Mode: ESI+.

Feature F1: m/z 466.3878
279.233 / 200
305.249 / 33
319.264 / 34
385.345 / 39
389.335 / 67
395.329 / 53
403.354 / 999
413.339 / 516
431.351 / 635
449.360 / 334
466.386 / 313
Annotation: Composition C28H52NO4+; not identified further. Estimated probability 1.00. Retention time: 117 s.
Assigned peaks: 279.233 = C18H31O2+; 395.329 = C28H43O+ loss of H9NO3; 403.354 = C27H47O2+ loss of CH5NO2; 413.339 = C28H45O2+ loss of 2 H2O + NH3; 431.351 = C28H47O3+ loss of H2O + NH3; 449.360 = C28H49O4+ loss of NH3; 466.386 = C28H52NO4+ (precursor)

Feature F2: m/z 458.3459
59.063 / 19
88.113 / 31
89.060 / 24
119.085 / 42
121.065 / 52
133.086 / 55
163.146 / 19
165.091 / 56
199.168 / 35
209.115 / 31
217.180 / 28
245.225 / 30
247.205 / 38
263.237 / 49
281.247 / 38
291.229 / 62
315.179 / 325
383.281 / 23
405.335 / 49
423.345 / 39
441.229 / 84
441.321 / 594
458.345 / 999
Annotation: Composition C25H48NO6+; not identified further. Class: Benzene and substituted derivatives. Estimated probability 0.99. Retention time: 89 s.
Assigned peaks: 119.085 = C9H11+; 121.065 = C8H9O+; 165.091 = C10H13O2+; 199.168 = C12H23O2+; 209.115 = C12H17O3+; 217.180 = C12H25O3+; 245.225 = C18H29+; 247.205 = C17H27O+; 263.237 = C18H31O+; 281.247 = C18H33O2+; 315.179 = C16H27O6+; 441.321 = C25H45O6+ loss of NH3; 458.345 = C25H48NO6+ (precursor)

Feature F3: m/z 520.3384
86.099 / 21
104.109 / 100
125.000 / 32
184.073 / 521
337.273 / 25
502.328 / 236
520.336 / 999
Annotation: Composition C26H51NO7P+; not identified further. Class: Glycerophospholipids. Estimated probability 1.00. Retention time: 81 s.
Assigned peaks: 125.000 = C2H6O4P+; 184.073 = C5H15NO4P+; 337.273 = C21H37O3+; 502.328 = C26H49NO6P+ loss of H2O; 520.336 = C26H51NO7P+ (precursor)

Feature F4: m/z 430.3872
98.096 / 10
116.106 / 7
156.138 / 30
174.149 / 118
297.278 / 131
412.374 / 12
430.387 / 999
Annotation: C25H52NO4+; most likely C25H51NO4 as [M+H]+. No structure assigned. Class: Fatty Acyls. Estimated probability 0.98. Retention time: 256 s.
Ranked candidates for C25H51NO4 [M+H]+: CCCCCCCCCCCCCCCC(=O)OC(C)CN(CC(C)O)CC(C)O (in silico) (17%); something else (83%)
Assigned peaks: 98.096 = C6H12N+; 116.106 = C6H14NO+; 156.138 = C9H18NO+; 174.149 = C9H20NO2+; 297.278 = C19H37O2+; 430.387 = C25H52NO4+ (precursor)

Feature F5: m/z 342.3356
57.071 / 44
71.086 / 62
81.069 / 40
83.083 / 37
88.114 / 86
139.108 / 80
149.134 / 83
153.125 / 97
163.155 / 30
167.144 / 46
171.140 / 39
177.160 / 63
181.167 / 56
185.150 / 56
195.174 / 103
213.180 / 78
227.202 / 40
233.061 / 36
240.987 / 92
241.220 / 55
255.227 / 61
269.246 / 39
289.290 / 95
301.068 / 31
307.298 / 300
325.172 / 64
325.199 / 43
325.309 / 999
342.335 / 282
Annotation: Composition C21H44NO2+; not identified further. Estimated probability 0.96. Retention time: 243 s.
Assigned peaks: 71.086 = C5H11+; 167.144 = C11H19O+; 227.202 = C14H27O2+; 289.290 = C21H37+ loss of 2 H2O + NH3; 307.298 = C21H39O+ loss of H2O + NH3; 325.309 = C21H41O2+ loss of NH3; 342.335 = C21H44NO2+ (precursor)

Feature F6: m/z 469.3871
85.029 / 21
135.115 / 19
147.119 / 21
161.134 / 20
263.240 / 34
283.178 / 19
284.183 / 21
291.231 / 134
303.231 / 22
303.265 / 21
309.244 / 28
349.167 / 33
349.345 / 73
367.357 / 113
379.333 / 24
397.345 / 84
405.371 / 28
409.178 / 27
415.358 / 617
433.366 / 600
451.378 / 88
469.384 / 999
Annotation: C28H53O5+; most likely C28H52O5 as [M+H]+. No structure assigned. Estimated probability 0.87. Retention time: 81 s.
Assigned peaks: 309.244 = C19H33O3+; 349.345 = C24H45O+; 367.357 = C24H47O2+; 397.345 = C28H45O+ loss of H8O4; 405.371 = C27H49O2+ loss of CH2O2 + H2O; 415.358 = C28H47O2+ loss of 3 H2O; 433.366 = C28H49O3+ loss of 2 H2O; 451.378 = C28H51O4+ loss of H2O; 469.384 = C28H53O5+ (precursor)

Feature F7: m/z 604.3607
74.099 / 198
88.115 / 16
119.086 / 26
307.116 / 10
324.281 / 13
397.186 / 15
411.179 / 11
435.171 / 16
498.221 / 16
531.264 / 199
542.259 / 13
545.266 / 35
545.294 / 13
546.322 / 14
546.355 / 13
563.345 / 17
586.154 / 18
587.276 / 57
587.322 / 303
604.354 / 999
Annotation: Unassigned. Retention time: 179 s.

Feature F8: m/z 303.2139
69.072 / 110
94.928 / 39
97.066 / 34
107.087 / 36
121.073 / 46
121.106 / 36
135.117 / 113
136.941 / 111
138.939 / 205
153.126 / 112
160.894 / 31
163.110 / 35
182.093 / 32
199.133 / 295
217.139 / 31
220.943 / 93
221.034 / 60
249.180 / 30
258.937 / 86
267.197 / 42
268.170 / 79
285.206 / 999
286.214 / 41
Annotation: C16H31O5+; most likely C16H30O5 as [M+H]+. No structure assigned. Estimated probability 0.96. Retention time: 29 s.
Assigned peaks: 135.117 = C10H15+; 153.126 = C10H17O+; 199.133 = C11H19O3+; 285.206 = C16H29O4+ loss of H2O

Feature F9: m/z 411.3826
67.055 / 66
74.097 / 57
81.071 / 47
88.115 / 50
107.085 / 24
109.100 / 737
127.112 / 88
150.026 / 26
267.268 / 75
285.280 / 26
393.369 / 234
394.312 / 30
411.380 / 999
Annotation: Composition C26H51O3+; not identified further. Class: Fatty Acyls. Estimated probability 1.00. Retention time: 274 s.
Assigned peaks: 67.055 = C5H7+; 81.071 = C6H9+; 109.100 = C8H13+; 127.112 = C8H15O+; 267.268 = C18H35O+; 411.380 = C26H51O3+ (precursor)

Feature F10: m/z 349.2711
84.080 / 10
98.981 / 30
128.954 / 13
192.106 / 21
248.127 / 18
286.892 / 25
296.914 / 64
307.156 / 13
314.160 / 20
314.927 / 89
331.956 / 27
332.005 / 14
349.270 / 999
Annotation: Unassigned. Retention time: 222 s.

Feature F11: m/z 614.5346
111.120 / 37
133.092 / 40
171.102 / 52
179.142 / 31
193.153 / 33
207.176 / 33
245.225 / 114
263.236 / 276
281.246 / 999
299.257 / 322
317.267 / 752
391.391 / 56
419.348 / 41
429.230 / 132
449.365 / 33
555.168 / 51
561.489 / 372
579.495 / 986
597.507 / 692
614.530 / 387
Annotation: C36H72NO6+; most likely C36H68O6 as [M+NH4]+. No structure assigned. Estimated probability 0.89. Retention time: 177 s.
Assigned peaks: 171.102 = C9H15O3+; 245.225 = C18H29+; 263.236 = C18H31O+; 281.246 = C18H33O2+; 299.257 = C18H35O3+; 317.267 = C18H37O4+; 391.391 = C27H51O+; 561.489 = C36H65O4+ loss of 2 H2O + NH3; 579.495 = C36H67O5+ loss of H2O + NH3; 597.507 = C36H69O6+ loss of NH3; 614.530 = C36H72NO6+ (precursor)

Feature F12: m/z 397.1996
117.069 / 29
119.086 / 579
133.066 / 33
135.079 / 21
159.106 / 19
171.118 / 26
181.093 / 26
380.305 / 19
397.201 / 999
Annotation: Composition C24H29O5+; not identified further. Estimated probability 0.96. Retention time: 42 s.
Ranked candidates for C24H30O6 [M+H-H2O]+: Dimethyldibenzylidene sorbitol, Cc1ccc(C2OC3COC(c4ccc(C)c(C)c4)OC3C(C(O)CO)O2)cc1C (21%); Cc1ccc(C)c(C2OC3COC(c4cc(C)ccc4C)OC3C(C(O)CO)O2)c1 (7%); something else (72%)
Assigned peaks: 117.069 = C9H9+; 119.086 = C9H11+; 171.118 = C13H15+; 397.201 = C24H29O5+ (precursor)

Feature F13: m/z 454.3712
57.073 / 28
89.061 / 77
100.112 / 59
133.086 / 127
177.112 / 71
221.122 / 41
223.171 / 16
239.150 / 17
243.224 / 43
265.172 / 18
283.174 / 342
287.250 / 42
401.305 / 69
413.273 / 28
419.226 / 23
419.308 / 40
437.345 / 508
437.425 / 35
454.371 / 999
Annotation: C23H52NO7+; most likely C23H48O7 as [M+NH4]+. No structure assigned. Class: Organooxygen compounds. Estimated probability 0.95. Retention time: 83 s.
Ranked candidates for C23H48O7 [M+NH4]+: CCCCCCCCCCCOCCOCCOCCOCCOCCOCCO (39%); CCCCCCCCCC(C)OCCOCCOCCOCCOCCOCCO (in silico) (3%); something else (58%)
Assigned peaks: 89.061 = C4H9O2+; 133.086 = C6H13O3+; 177.112 = C8H17O4+; 283.174 = C12H27O7+; 437.345 = C23H49O7+ loss of NH3; 454.371 = C23H52NO7+ (precursor)

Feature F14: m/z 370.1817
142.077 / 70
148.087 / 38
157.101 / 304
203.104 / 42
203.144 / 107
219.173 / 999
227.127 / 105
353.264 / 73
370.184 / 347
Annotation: Composition C22H28NO2S+; not identified further. Class: Benzothiazoles. Estimated probability 0.93. Retention time: 96 s.
Assigned peaks: 157.101 = C12H13+; 203.144 = C14H19O+; 219.173 = C15H23O+; 370.184 = C22H28NO2S+ (precursor)

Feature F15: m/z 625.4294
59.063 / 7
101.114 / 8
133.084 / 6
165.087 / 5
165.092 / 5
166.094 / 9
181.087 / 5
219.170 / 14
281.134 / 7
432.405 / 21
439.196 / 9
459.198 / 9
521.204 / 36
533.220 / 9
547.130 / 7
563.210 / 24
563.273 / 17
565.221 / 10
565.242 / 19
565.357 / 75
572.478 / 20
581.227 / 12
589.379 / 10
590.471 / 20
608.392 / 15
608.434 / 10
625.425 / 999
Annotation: No annotation. Retention time: 195 s.

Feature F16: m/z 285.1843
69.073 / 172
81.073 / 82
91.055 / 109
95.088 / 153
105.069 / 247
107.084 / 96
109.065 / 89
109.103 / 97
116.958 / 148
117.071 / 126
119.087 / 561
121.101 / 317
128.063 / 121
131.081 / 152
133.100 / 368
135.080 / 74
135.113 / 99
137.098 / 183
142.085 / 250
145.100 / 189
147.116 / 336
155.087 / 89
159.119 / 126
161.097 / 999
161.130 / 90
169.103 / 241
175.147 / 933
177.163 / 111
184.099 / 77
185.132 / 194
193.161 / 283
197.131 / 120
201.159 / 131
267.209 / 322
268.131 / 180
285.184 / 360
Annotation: Composition C19H25O2+; not identified further. Estimated probability 0.92. Retention time: 157 s.
Ranked candidates for C19H24O2 [M+H]+: androst-4,9(11)-dien-3,17-dione, CC12CCC(=O)C=C1CCC1C2=CCC2(C)C(=O)CCC12 (22%); something else (78%)
Assigned peaks: 91.055 = C7H7+; 105.069 = C8H9+; 109.065 = C7H9O+; 117.071 = C9H9+; 121.101 = C9H13+; 133.100 = C10H13+; 135.080 = C9H11O+; 145.100 = C11H13+; 147.116 = C11H15+; 161.097 = C11H13O+; 175.147 = C13H19+; 177.163 = C13H21+; 185.132 = C14H17+; 197.131 = C15H17+ loss of C4H8O2; 285.184 = C19H25O2+ (precursor)

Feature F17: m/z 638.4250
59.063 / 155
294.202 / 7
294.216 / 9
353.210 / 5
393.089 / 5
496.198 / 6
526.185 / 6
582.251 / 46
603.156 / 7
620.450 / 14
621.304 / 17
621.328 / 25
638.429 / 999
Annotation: Unassigned. Retention time: 187 s.

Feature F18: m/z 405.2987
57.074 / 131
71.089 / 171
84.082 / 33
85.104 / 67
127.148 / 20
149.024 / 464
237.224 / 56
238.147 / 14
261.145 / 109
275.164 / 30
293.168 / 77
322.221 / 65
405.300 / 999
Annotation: Not annotated. Retention time: 255 s.

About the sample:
Source: Homo sapiens
Clinical group: Sudden Infant Death Syndrome
Method: positive mode
Material: postmortem serum
Study: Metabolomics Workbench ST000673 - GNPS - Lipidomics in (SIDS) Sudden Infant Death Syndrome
Keywords: Metabolomics Workbench, ST000673, MS analysis
